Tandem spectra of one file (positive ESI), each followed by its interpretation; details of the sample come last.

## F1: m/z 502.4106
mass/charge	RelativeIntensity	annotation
299.2585	100	C18H35O3+
263.2373	50	C18H31O+
281.2478	47	C18H33O2+
245.2266	46	C18H29+
109.1014	44	C8H13+
97.1013	42	C7H13+
95.0856	39	C7H11+
81.0702	36	C6H9+
83.0857	36	C6H11+
173.1174	34	C9H17O3+
155.1067	28	C9H15O2+
111.1167	22	C8H15+
133.1013	17	C10H13+
123.1171	16	C9H15+
187.1331	16	C10H19O3+
155.1429	16	C10H19O+
119.0857	14	C9H11+
147.1170	13	C11H15+
107.0858	13	C8H11+
121.1011	12	C9H13+
175.1481	11	C13H19+
161.1326	11	C12H17+
Annotation: Ion formula C28H56NO6+; adduct and structure open. RT 706 s.

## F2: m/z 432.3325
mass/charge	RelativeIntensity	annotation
255.2321	100	C16H31O2+
111.0441	33	C6H7O2+
115.0754	22	C6H11O2+
143.0704	20	C7H11O3+
161.0810	18	C7H13O4+
129.0547	15
183.1745	12	C12H23O+
201.1850	12	C12H25O2+
215.1281	9	C11H19O4+
95.0856	7	C7H11+
109.1013	6	C8H13+
83.0493	6	C5H7O+
Annotation: Ion C23H46NO6+, likely [M+NH4]+ of C23H42O6; structure open. RT 685 s.

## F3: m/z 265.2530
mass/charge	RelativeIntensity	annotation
265.2528	100	C18H33O+ (precursor)
95.0857	37	C7H11+
247.2424	36	C18H31+ loss of H2O
97.1013	33	C7H13+
81.0701	33	C6H9+
83.0857	32	C6H11+
135.1170	27	C10H15+
121.1013	26	C9H13+
109.1012	22	C8H13+
149.1327	20	C11H17+
111.1168	15	C8H15+
93.0699	15	C7H9+
107.0854	12	C8H11+
123.1169	9	C9H15+
163.1481	8	C12H19+
151.1479	7	C11H19+
137.1327	7	C10H17+
111.0804	7	C7H11O+
97.0647	7	C6H9O+
85.1013	6	C6H13+
79.0545	6	C6H7+
119.0856	6	C9H11+
Annotation: Ion formula C18H33O+; adduct and structure open. Class: Fatty Acyls. RT 677 s.

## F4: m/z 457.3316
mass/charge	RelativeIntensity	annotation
353.2480	100	C24H33O2+
439.3212	93	C29H43O3+ loss of H2O
151.0968	47	C6H15O4+
89.0599	39
152.1001	15
297.1856	11	C20H25O2+
109.1013	9	C8H13+
90.0632	8
149.1324	7	C11H17+
353.2043	6
327.1956	5	C21H27O3+
133.0860	5
151.1483	5	C11H19+
95.0856	4	C7H11+
195.1391	4	C12H19O2+
97.1014	4	C7H13+
Annotation: Ion formula C29H45O4+; adduct and structure open. RT 676 s.

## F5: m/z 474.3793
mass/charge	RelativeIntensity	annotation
311.2947	100	C20H39O2+
129.0546	13
239.2372	13	C16H31O+
95.0856	12	C7H11+
111.0441	11	C6H7O2+
101.0598	9	C5H9O2+
257.2477	9	C16H33O2+
147.0654	9
81.0701	8	C6H9+
201.1123	8	C10H17O4+
83.0858	7	C6H11+
109.1011	7	C8H13+
97.1014	5	C7H13+
299.2589	5	C18H35O3+
85.1014	4	C6H13+
Annotation: Tentative composition C26H52NO6+. RT 709 s.

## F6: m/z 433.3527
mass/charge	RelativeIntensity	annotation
145.1225	100	C8H17O2+
111.0441	15	C6H7O2+
215.1274	13	C11H19O4+
161.0811	12	C7H13O4+
143.0704	12	C7H11O3+
129.0546	9
101.0597	5	C5H9O2+
201.1129	4	C10H17O4+
Annotation: Ion formula C24H49O6+; adduct and structure open. RT 657 s.

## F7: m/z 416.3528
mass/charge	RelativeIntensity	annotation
154.1228	100	C9H16NO+
416.3528	63	C27H46NO2+ (precursor)
93.0700	44	C7H9+
119.0857	43	C9H11+
136.1124	35	C9H14N+
95.0855	30	C7H11+
152.0713	25	C8H10NO2+
137.0963	20	C9H13O+
81.0702	19	C6H9+
109.1012	14	C8H13+
91.0543	12	C7H7+
263.2377	8	C18H31O+
256.2349	8
121.1013	7	C9H13+
245.2266	7	C18H29+
111.0807	7	C7H11O+
156.1383	7	C9H18NO+
107.0856	7	C8H11+
255.2338	7
110.0966	6	C7H12N+
83.0858	6	C6H11+
111.0441	5	C6H7O2+
Annotation: Ion formula C27H46NO2+; adduct and structure open. RT 686 s.

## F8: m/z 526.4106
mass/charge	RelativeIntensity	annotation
161.0811	100	C7H13O4+
143.0704	75	C7H11O3+
111.0442	32	C6H7O2+
115.0756	14	C6H11O2+
294.2797	13	C19H36NO+
89.0598	12
133.0858	10
129.0547	9
126.1029	8
Annotation: Ion formula C30H56NO6+; adduct and structure open. Another ion of the same compound would help confirm this. RT 697 s.

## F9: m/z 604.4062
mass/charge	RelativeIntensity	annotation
213.1851	100	C13H25O2+
201.1124	96	C10H17O4+
111.0442	62	C6H7O2+
129.0546	52
215.1278	48	C11H19O4+
401.2164	47	C20H33O8+
161.0819	32	C7H13O4+
177.1275	31	C12H17O+
93.0698	30	C7H9+
183.1026	28	C10H15O3+
141.1278	28	C9H17O+
147.0656	28
143.0707	25	C7H11O3+
109.1014	25	C8H13+
81.0702	23	C6H9+
135.0806	22	C9H11O+
119.0858	22	C9H11+
359.2436	21	C19H35O6+
604.4052	20	C31H58NO10+ (precursor)
95.0856	20	C7H11+
155.1066	20	C9H15O2+
107.0859	19	C8H11+
Annotation: Ion C31H58NO10+, likely [M+NH4]+ of C31H54O10; structure open. RT 650 s.

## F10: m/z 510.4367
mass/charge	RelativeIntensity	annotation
89.0599	100
133.0860	56
493.4108	22	C27H57O7+ loss of NH3
283.1753	17	C12H27O7+
177.1125	15
85.1013	14	C6H13+
149.0960	7	C10H13O+
97.1015	6	C7H13+
299.2961	5
83.0861	5	C6H11+
131.0863	4	C10H11+
117.0916	4	C6H13O2+
Annotation: Ion C27H60NO7+, likely [M+NH4]+ of C27H56O7; structure open. Class: Organooxygen compounds. RT 702 s.
Chance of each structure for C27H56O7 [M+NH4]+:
CCCCCCCCCCCCCCCOCCOCCOCCOCCOCCOCCO (0.50)
something else (0.50)

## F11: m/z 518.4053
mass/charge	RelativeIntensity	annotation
255.2323	100	C16H31O2+
129.0549	41
111.0443	41	C6H7O2+
215.1277	34	C11H19O4+
143.0707	28	C7H11O3+
213.1488	25	C12H21O3+
147.0660	25
95.0857	20	C7H11+
101.0599	17	C5H9O2+
115.0757	17	C6H11O2+
201.1128	14	C10H17O4+
109.1015	14	C8H13+
161.0810	14	C7H13O4+
183.1741	14	C12H23O+
341.2704	13
141.0913	12	C8H13O2+
83.0858	12	C6H11+
81.0702	11	C6H9+
299.0618	11
341.1983	11
518.3990	9
183.1019	8	C10H15O3+
Annotation: Ion C28H56NO7+, likely [M+NH4]+ of C28H52O7; structure open. Class: Fatty Acyls. RT 672 s.

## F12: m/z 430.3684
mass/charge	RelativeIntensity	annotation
93.0700	100	C7H9+
133.1014	95	C10H13+
151.1119	74	C10H15O+
168.1385	34	C10H18NO+
430.3688	28	C28H48NO2+ (precursor)
110.0966	17	C7H12N+
263.2377	15	C18H31O+
81.0702	14	C6H9+
150.1280	13	C10H16N+
95.0857	11	C7H11+
245.2264	11	C18H29+
109.1014	10	C8H13+
105.0700	9	C8H9+
101.0597	9	C5H9O2+
91.0542	8	C7H7+
97.1012	8	C7H13+
299.2587	7
107.0856	7	C8H11+
83.0858	6	C6H11+
123.1171	5	C9H15+
281.2482	5	C18H33O2+
161.1332	5	C12H17+
Annotation: Ion formula C28H48NO2+; adduct and structure open. RT 689 s.

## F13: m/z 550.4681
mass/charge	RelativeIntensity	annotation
145.1225	100	C8H17O2+
95.0856	5	C7H11+
133.0863	5
81.0702	5	C6H9+
93.0699	4	C7H9+
109.1017	4	C8H13+
Annotation: Tentative composition C30H64NO7+. Another ion of the same compound would help confirm this. RT 683 s.

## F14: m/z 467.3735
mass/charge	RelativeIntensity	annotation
133.1013	100	C10H13+
467.3742	99	C28H51O5+ (precursor)
151.1120	79	C10H15O+
109.1013	58	C8H13+
81.0702	48	C6H9+
83.0858	47	C6H11+
123.1168	44	C9H15+
97.1013	43	C7H13+
93.0700	42	C7H9+
299.2585	35	C18H35O3+
95.0857	32	C7H11+
107.0857	29	C8H11+
263.2377	25	C18H31O+
105.0701	21	C8H9+
140.1073	21
169.1225	20	C10H17O2+
245.2267	19	C18H29+
111.1168	17	C8H15+
147.1169	16	C11H15+
91.0542	16	C7H7+
281.2470	15	C18H33O2+
161.1332	14	C12H17+
Annotation: Ion formula C28H51O5+; adduct and structure open. RT 687 s.

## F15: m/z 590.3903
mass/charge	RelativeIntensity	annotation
213.1850	100	C13H25O2+
215.1280	65	C11H19O4+
111.0441	36	C6H7O2+
143.0704	30	C7H11O3+
161.0810	29	C7H13O4+
129.0546	22
141.1274	18	C9H17O+
183.1017	14	C10H15O3+
115.0754	12	C6H11O2+
201.1122	12	C10H17O4+
401.2171	12	C20H33O8+
159.1381	10	C9H19O2+
413.2898	5	C23H41O6+
81.0701	5	C6H9+
83.0493	5	C5H7O+
147.0653	4
Annotation: Ion C30H56NO10+, likely [M+NH4]+ of C30H52O10; structure open. RT 666 s.

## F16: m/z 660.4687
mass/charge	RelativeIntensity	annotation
283.2636	100	C18H35O2+
215.1282	73	C11H19O4+
111.0442	41	C6H7O2+
143.0705	34	C7H11O3+
161.0811	32	C7H13O4+
129.0547	22
183.1017	17	C10H15O3+
211.2060	15	C14H27O+
401.2173	14	C20H33O8+
201.1124	13	C10H17O4+
115.0755	12	C6H11O2+
229.2168	9	C14H29O2+
95.0855	8	C7H11+
83.0495	7	C5H7O+
147.0653	5
109.1016	4	C8H13+
81.0700	4	C6H9+
Annotation: Ion C35H66NO10+, likely [M+NH4]+ of C35H62O10; structure open. RT 716 s.

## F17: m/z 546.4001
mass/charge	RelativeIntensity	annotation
111.0441	100	C6H7O2+
129.0547	99
215.1280	78	C11H19O4+
147.0655	42
101.0598	40	C5H9O2+
369.3003	40	C22H41O4+
143.0704	33	C7H11O3+
161.0812	31	C7H13O4+
183.1017	20	C10H15O3+
115.0754	17	C6H11O2+
297.2429	14	C18H33O3+
83.0493	12	C5H7O+
93.0700	11	C7H9+
233.1549	9
151.1117	8	C10H15O+
315.2526	7	C18H35O4+
133.1011	7	C10H13+
89.0600	6
234.1568	5
201.1126	5	C10H17O4+
95.0856	5	C7H11+
81.0702	5	C6H9+
Annotation: Ion C29H56NO8+, likely [M+NH4]+ of C29H52O8; structure open. RT 700 s.

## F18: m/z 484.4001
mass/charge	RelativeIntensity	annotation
133.1013	100	C10H13+
467.3737	77	C28H51O5+ loss of NH3
151.1119	66	C10H15O+
93.0700	48	C7H9+
109.1013	46	C8H13+
81.0701	41	C6H9+
123.1169	35	C9H15+
97.1013	35	C7H13+
83.0857	33	C6H11+
299.2584	29	C18H35O3+
107.0856	28	C8H11+
95.0856	27	C7H11+
263.2371	21	C18H31O+
245.2266	21	C18H29+
105.0700	18	C8H9+
169.1225	17	C10H17O2+
111.1169	15	C8H15+
91.0543	15	C7H7+
281.2481	12	C18H33O2+
147.1169	12	C11H15+
161.1326	11	C12H17+
119.0856	11	C9H11+
Annotation: Ion C28H54NO5+, likely [M+NH4]+ of C28H50O5; structure open. Class: Fatty Acyls. RT 686 s.

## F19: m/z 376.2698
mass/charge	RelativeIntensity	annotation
199.1694	100	C12H23O2+
111.0442	25	C6H7O2+
143.0704	18	C7H11O3+
161.0811	16	C7H13O4+
115.0755	16	C6H11O2+
127.1119	11	C8H15O+
129.0547	10
145.1225	10	C8H17O2+
215.1280	8	C11H19O4+
331.2093	7
Annotation: Ion formula C19H38NO6+; adduct and structure open. Class: Fatty Acyls. RT 649 s.

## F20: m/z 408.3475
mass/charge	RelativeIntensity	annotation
144.1021	100	C7H14NO2+
112.0758	83	C6H10NO+
126.0917	15	C7H12NO+
195.1229	14
89.0599	12
144.1384	9	C8H18NO+
133.0860	6
84.0810	5	C5H10N+
363.2729	4
Annotation: Ion formula C25H46NO3+; adduct and structure open. RT 700 s.

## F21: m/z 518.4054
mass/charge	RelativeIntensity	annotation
283.2635	100	C18H35O2+
129.0547	22
111.0442	20	C6H7O2+
147.0654	15
101.0598	13	C5H9O2+
201.1121	13	C10H17O4+
211.2054	12	C14H27O+
229.2168	10	C14H29O2+
95.0857	7	C7H11+
109.1012	5	C8H13+
Annotation: Ion C28H56NO7+, likely [M+NH4]+ of C28H52O7; structure open. RT 694 s.

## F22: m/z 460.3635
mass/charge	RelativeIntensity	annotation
283.2634	100	C18H35O2+
111.0441	28	C6H7O2+
115.0754	20	C6H11O2+
143.0704	19	C7H11O3+
161.0810	19	C7H13O4+
129.0546	13
211.2059	10	C14H27O+
229.2164	10	C14H29O2+
215.1280	9	C11H19O4+
95.0856	6	C7H11+
83.0493	5	C5H7O+
Annotation: Ion C25H50NO6+, likely [M+NH4]+ of C25H46O6; structure open. Class: Fatty Acyls. RT 710 s.

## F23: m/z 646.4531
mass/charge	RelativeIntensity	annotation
283.2635	100	C18H35O2+
201.1122	58	C10H17O4+
111.0442	28	C6H7O2+
129.0547	27
401.2173	25	C20H33O8+
147.0653	19
211.2059	16	C14H27O+
183.1020	13	C10H15O3+
101.0598	11	C5H9O2+
483.3691	7	C28H51O6+
95.0856	6	C7H11+
229.2164	6	C14H29O2+
329.1594	6	C16H25O7+
429.3211	4	C24H45O6+
109.1012	4	C8H13+
Annotation: Ion C34H64NO10+, likely [M+NH4]+ of C34H60O10; structure open. RT 693 s.

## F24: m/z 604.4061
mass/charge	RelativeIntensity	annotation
227.2008	100	C14H27O2+
215.1281	73	C11H19O4+
111.0441	31	C6H7O2+
143.0704	30	C7H11O3+
161.0810	30	C7H13O4+
129.0547	20
155.1431	17	C10H19O+
401.2173	15	C20H33O8+
183.1018	15	C10H15O3+
201.1122	12	C10H17O4+
115.0754	11	C6H11O2+
173.1538	9	C10H21O2+
95.0856	7	C7H11+
81.0701	6	C6H9+
427.3065	5	C24H43O6+
83.0493	4	C5H7O+
373.2592	4	C20H37O6+
Annotation: Ion C31H58NO10+, likely [M+NH4]+ of C31H54O10; structure open. RT 674 s.

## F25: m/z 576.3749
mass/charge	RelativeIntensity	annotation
213.1851	100	C13H25O2+
201.1123	52	C10H17O4+
129.0547	31
111.0442	31	C6H7O2+
401.2174	18	C20H33O8+
141.1275	18	C9H17O+
147.0653	17
183.1017	15	C10H15O3+
101.0598	13	C5H9O2+
159.1382	9	C9H19O2+
359.2433	7	C19H35O6+
413.2900	6	C23H41O6+
81.0701	6	C6H9+
329.1601	5	C16H25O7+
Annotation: Ion C29H54NO10+, likely [M+NH4]+ of C29H50O10; structure open. Class: Carboxylic acids and derivatives. RT 648 s.

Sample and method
Source given for the study: environmental samples
Instrument: Q Exactive
Preparation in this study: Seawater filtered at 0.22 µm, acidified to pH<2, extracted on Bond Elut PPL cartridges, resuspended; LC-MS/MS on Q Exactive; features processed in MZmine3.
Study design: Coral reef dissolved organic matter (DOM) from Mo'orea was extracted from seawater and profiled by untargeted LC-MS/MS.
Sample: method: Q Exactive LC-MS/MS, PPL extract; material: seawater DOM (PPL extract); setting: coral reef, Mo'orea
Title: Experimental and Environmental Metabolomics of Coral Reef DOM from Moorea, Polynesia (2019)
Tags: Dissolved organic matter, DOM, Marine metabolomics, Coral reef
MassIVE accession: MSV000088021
